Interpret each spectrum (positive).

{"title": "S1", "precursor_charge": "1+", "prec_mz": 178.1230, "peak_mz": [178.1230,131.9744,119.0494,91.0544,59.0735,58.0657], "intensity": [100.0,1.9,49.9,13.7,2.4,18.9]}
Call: The ion is C11H16NO+. Likely class: Benzene and substituted derivatives. (p = 1.00). Observed at 17 s.
Structure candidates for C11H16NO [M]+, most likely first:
  34% (3-formylphenyl)methyl-trimethylazanium, C[N+](C)(C)Cc1cccc(C=O)c1
  27% (2-formylphenyl)methyl-trimethylazanium, C[N+](C)(C)Cc1ccccc1C=O
  16% trimethyl(phenacyl)azanium, C[N+](C)(C)CC(=O)c1ccccc1
  4% (4-formylphenyl)methyl-trimethylazanium, C[N+](C)(C)Cc1ccc(C=O)cc1
  19% other
Fragment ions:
  m/z 58.0657 C3H8N+
  m/z 91.0544 C7H7+
  m/z 119.0494 C8H7O+
  m/z 178.1230 C11H16NO+ (precursor)

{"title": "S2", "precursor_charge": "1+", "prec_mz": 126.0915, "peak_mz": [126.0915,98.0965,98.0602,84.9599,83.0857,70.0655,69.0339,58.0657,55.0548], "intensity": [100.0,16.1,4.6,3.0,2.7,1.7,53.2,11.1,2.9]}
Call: The ion is C7H12NO+. May be an in-source fragment. (p = 1.00). Observed at 46 s.
Fragment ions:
  m/z 55.0548 C4H7+
  m/z 58.0657 C3H8N+
  m/z 69.0339 C4H5O+
  m/z 83.0857 C6H11+
  m/z 98.0602 C5H8NO+
  m/z 98.0965 C6H12N+
  m/z 126.0915 C7H12NO+ (precursor)

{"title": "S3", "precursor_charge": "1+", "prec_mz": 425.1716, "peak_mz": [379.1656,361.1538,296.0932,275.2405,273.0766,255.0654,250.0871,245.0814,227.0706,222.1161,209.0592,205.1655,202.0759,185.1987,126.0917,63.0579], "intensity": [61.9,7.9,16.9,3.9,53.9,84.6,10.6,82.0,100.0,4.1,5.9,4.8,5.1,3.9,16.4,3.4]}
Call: Best ion formula, uncertain: C23H25N2O6+. (p = 0.78). Observed at 52 s.
Fragment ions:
  m/z 126.0917 C7H12NO+
  m/z 209.0592 C14H9O2+
  m/z 227.0706 C14H11O3+
  m/z 245.0814 C14H13O4+
  m/z 250.0871 C16H12NO2+
  m/z 255.0654 C15H11O4+
  m/z 273.0766 C15H13O5+
  m/z 296.0932 C17H14NO4+
  m/z 379.1656 C22H23N2O4+

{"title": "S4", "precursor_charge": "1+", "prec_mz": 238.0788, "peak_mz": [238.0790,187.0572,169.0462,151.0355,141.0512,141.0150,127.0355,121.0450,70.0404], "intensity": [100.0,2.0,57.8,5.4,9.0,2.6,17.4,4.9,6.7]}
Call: Ion C11H10F2N3O+, likely [M+H]+ of C11H9F2N3O; structure open. (p = 0.98). Observed at 169 s.
Structure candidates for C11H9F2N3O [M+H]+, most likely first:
  49% Fc1ccc(C2(Cn3cncn3)CO2)c(F)c1
  51% other
Fragment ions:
  m/z 121.0450 C8H6F+
  m/z 127.0355 C7H5F2+
  m/z 141.0150 C7H3F2O+
  m/z 141.0512 C8H7F2+
  m/z 151.0355 C9H5F2+
  m/z 169.0462 C9H7F2O+
  m/z 238.0790 C11H10F2N3O+ (precursor)

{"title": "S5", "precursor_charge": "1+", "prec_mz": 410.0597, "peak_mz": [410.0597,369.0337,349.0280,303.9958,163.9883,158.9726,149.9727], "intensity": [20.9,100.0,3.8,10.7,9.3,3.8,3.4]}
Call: No annotation. Observed at 169 s.

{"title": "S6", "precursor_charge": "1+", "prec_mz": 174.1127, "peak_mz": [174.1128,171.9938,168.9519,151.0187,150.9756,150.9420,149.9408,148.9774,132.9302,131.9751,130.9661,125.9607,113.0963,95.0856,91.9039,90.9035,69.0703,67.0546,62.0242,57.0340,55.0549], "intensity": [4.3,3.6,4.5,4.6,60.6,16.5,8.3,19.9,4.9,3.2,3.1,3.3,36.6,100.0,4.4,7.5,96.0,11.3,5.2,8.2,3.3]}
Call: The ion is C8H16NO3+. Another ion of the same compound would help confirm this. (p = 0.98). Observed at 182 s.
Fragment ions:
  m/z 57.0340 C3H5O+
  m/z 62.0242 CH4NO2+
  m/z 67.0546 C5H7+
  m/z 69.0703 C5H9+
  m/z 95.0856 C7H11+
  m/z 113.0963 C7H13O+
  m/z 174.1128 C8H16NO3+ (precursor)

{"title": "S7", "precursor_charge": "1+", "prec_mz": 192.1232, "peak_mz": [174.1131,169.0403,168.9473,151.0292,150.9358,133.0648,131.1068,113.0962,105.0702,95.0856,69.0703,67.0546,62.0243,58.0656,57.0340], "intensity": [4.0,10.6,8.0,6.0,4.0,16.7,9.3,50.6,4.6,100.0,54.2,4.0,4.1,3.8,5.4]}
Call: The ion is C8H18NO4+. (p = 1.00). Observed at 182 s.
Fragment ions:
  m/z 57.0340 C3H5O+
  m/z 62.0243 CH4NO2+
  m/z 69.0703 C5H9+
  m/z 95.0856 C7H11+
  m/z 113.0962 C7H13O+
  m/z 131.1068 C7H15O2+
  m/z 174.1131 C8H16NO3+

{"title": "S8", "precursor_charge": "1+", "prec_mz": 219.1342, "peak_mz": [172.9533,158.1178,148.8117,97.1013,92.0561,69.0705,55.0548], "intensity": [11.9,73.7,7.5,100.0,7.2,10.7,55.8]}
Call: The ion is C9H19N2O4+. (p = 1.00). Observed at 195 s.
Fragment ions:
  m/z 55.0548 C4H7+
  m/z 69.0705 C5H9+
  m/z 97.1013 C7H13+
  m/z 158.1178 C8H16NO2+

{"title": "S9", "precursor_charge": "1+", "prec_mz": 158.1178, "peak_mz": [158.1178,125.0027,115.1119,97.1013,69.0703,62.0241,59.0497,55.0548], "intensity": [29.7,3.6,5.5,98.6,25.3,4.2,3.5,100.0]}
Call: The ion is C8H16NO2+. May be an in-source fragment. (p = 1.00) May be an in-source fragment of S8. Observed at 196 s.
Fragment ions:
  m/z 55.0548 C4H7+
  m/z 62.0241 CH4NO2+
  m/z 69.0703 C5H9+
  m/z 97.1013 C7H13+
  m/z 115.1119 C7H15O+
  m/z 158.1178 C8H16NO2+ (precursor)

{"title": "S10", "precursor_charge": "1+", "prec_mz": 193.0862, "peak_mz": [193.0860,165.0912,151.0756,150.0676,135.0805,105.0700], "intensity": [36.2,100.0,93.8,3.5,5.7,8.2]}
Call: The ion is C11H13O3+. Likely class: Phenylpropanoic acids. (p = 1.00). Observed at 231 s.
Fragment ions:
  m/z 105.0700 C8H9+
  m/z 135.0805 C9H11O+
  m/z 151.0756 C9H11O2+
  m/z 165.0912 C10H13O2+
  m/z 193.0860 C11H13O3+ (precursor)

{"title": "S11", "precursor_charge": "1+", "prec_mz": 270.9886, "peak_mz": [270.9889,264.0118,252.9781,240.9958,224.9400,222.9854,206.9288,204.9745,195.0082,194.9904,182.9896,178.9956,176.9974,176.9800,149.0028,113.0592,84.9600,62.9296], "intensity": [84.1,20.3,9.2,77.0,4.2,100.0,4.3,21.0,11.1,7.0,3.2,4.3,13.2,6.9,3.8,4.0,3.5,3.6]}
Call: No confident match or formula. Observed at 243 s.

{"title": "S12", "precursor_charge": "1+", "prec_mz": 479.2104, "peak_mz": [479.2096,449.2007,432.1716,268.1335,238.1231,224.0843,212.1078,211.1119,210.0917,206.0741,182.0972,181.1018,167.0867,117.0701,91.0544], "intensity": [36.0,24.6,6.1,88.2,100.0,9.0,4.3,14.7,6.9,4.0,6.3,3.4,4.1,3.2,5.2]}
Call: Ion C28H32ClN2O3+, likely [M+H]+ of C28H31ClN2O3; structure open. (p = 0.97). Observed at 247 s.
Fragment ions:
  m/z 91.0544 C7H7+
  m/z 167.0867 C13H11+
  m/z 182.0972 C13H12N+
  m/z 206.0741 C12H13ClN+
  m/z 210.0917 C14H12NO+
  m/z 211.1119 C15H15O+
  m/z 212.1078 C14H14NO+
  m/z 224.0843 C12H15ClNO+
  m/z 238.1231 C16H16NO+
  m/z 268.1335 C17H18NO2+
  m/z 449.2007 C27H30ClN2O2+
  m/z 479.2096 C28H32ClN2O3+ (precursor)

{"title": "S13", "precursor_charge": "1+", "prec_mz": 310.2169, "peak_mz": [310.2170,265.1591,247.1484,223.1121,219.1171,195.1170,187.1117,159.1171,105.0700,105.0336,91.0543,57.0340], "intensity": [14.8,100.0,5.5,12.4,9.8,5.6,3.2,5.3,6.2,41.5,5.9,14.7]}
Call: C21H27NO, seen as [M+H]+. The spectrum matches Methadone, CCC(=O)C(CC(C)N(C)C)(c1ccccc1)c1ccccc1 (MSI level 2). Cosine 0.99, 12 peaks. Observed at 258 s.
Fragment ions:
  m/z 57.0340 C3H5O+
  m/z 91.0543 C7H7+
  m/z 105.0336 C7H5O+
  m/z 105.0700 C8H9+
  m/z 159.1171 C12H15+
  m/z 187.1117 C13H15O+
  m/z 195.1170 C15H15+
  m/z 223.1121 C16H15O+ (piece *C(C(=O)CC)(c1ccccc1)c1ccccc1)
  m/z 247.1484 C19H19+
  m/z 265.1591 C19H21O+
  m/z 310.2170 C21H28NO+ (precursor)

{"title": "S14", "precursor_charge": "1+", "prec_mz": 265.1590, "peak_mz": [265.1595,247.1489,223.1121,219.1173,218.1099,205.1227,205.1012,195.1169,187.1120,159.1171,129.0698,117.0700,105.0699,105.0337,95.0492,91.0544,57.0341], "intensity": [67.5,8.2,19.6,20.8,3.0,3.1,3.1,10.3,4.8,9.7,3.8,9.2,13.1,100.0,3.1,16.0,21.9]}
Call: The ion is C19H21O+. (p = 0.99). Observed at 259 s.
Fragment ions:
  m/z 57.0341 C3H5O+
  m/z 91.0544 C7H7+
  m/z 105.0337 C7H5O+
  m/z 105.0699 C8H9+
  m/z 117.0700 C9H9+
  m/z 159.1171 C12H15+
  m/z 187.1120 C13H15O+
  m/z 195.1169 C15H15+
  m/z 219.1173 C17H15+
  m/z 223.1121 C16H15O+
  m/z 247.1489 C19H19+
  m/z 265.1595 C19H21O+ (precursor)

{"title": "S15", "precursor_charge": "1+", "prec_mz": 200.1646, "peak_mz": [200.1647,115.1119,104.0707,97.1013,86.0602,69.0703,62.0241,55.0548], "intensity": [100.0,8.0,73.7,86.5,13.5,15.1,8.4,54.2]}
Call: Best ion formula, uncertain: C11H22NO2+. (p = 0.85). Observed at 262 s.
Fragment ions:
  m/z 55.0548 C4H7+
  m/z 62.0241 CH4NO2+
  m/z 69.0703 C5H9+
  m/z 86.0602 C4H8NO+
  m/z 97.1013 C7H13+
  m/z 104.0707 C4H10NO2+
  m/z 115.1119 C7H15O+
  m/z 200.1647 C11H22NO2+ (precursor)

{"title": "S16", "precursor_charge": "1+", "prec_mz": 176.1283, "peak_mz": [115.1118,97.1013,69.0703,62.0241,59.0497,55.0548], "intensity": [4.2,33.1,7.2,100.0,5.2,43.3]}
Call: The ion is C8H18NO3+. (p = 1.00). Observed at 262 s.
Fragment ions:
  m/z 55.0548 C4H7+
  m/z 59.0497 C3H7O+
  m/z 62.0241 CH4NO2+
  m/z 69.0703 C5H9+
  m/z 97.1013 C7H13+
  m/z 115.1118 C7H15O+

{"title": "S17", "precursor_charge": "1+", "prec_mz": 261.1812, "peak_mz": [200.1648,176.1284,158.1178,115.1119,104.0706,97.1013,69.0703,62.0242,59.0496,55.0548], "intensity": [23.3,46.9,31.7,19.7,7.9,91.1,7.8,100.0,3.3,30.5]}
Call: C12H24N2O4, seen as [M+H]+. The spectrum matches Carisoprodol, CCCC(C)(COC(N)=O)COC(=O)NC(C)C (MSI level 2). Observed at 262 s.
Fragment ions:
  m/z 55.0548 C4H7+
  m/z 59.0496 C3H7O+
  m/z 62.0242 CH4NO2+
  m/z 69.0703 C5H9+
  m/z 97.1013 C7H13+
  m/z 104.0706 C4H10NO2+ (piece *OC(=O)NC(C)C)
  m/z 115.1119 C7H15O+
  m/z 158.1178 C8H16NO2+ (piece *CC(C)(CCC)COC(N)=O)
  m/z 176.1284 C8H18NO3+ (piece *OCC(C)(CCC)COC(N)=O)
  m/z 200.1648 C11H22NO2+ (piece *CC(C)(CCC)COC(=O)NC(C)C)

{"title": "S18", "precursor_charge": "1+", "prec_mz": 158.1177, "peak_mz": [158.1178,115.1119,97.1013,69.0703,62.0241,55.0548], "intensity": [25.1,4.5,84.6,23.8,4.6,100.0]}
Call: The ion is C8H16NO2+. (p = 1.00). Observed at 263 s.
Fragment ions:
  m/z 55.0548 C4H7+
  m/z 62.0241 CH4NO2+
  m/z 69.0703 C5H9+
  m/z 97.1013 C7H13+
  m/z 115.1119 C7H15O+
  m/z 158.1178 C8H16NO2+ (precursor)

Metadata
Organism: Homo sapiens
Acquired on: Q Exactive
Preparation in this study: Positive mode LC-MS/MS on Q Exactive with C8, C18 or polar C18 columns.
Method: positive mode, C8 column, Q Exactive
Study: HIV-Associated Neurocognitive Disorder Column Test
